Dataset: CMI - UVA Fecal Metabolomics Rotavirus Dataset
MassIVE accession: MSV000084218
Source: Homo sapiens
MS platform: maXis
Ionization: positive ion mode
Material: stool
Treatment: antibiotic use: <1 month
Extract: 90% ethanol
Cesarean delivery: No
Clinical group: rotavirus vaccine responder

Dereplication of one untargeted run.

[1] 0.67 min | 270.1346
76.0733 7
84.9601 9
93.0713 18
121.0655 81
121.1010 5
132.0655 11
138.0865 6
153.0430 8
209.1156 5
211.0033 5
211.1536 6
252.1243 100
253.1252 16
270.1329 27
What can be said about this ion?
Main product ions: 252.1243 C13H18NO4+, 132.0655 C5H10NO3+, 121.1010 C9H13+, 121.0655 C8H9O+, 93.0713 C7H9+. C13H20NO5+; most likely C13H19NO5 as [M+H]+. No structure assigned.

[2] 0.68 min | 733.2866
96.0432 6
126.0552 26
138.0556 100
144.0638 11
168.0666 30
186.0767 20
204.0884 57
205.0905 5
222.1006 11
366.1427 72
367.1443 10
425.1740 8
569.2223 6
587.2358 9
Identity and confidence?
Peaks explained: 366.1427 C14H24NO10+, 138.0556 C7H8NO2+. C28H49N2O20+; most likely C28H48N2O20 as [M+H]+. No structure assigned.
Chance of each structure for C28H48N2O20 [M+H]+: ManGlcNAcFucGlcNAc, CC(=O)NC1C(OC2C(CO)OC(O)C(NC(C)=O)C2OC2OC(C)C(O)C(O)C2O)OC(CO)C(OC2OC(CO)C(O)C(O)C2O)C1O, p=8% | Glycan Man1F, CC(=O)NC1C(O)OC(COC2OC(C)C(O)C(O)C2O)C(OC2OC(CO)C(OC3OC(CO)C(O)C(O)C3O)C(O)C2NC(C)=O)C1O, p=6% | something else, p=86%

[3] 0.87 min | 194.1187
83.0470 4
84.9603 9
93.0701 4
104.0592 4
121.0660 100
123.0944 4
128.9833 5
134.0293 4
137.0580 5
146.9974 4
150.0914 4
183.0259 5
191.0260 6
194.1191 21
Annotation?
Fragments: 150.0914 C9H12NO+, 121.0660 C8H9O+. Composition C11H16NO2+; not identified further.

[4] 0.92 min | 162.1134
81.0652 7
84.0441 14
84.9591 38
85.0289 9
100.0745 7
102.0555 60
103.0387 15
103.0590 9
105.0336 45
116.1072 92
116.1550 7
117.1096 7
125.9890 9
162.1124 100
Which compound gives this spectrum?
Peaks explained: 116.1072 C6H14NO+, 103.0387 C4H7O3+, 102.0555 C4H8NO2+, 84.0441 C4H6NO+. Composition C7H16NO3+; not identified further.

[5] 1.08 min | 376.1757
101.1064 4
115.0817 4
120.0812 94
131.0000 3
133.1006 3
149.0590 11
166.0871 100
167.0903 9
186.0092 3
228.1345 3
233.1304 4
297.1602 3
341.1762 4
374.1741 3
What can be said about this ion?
Unknown.
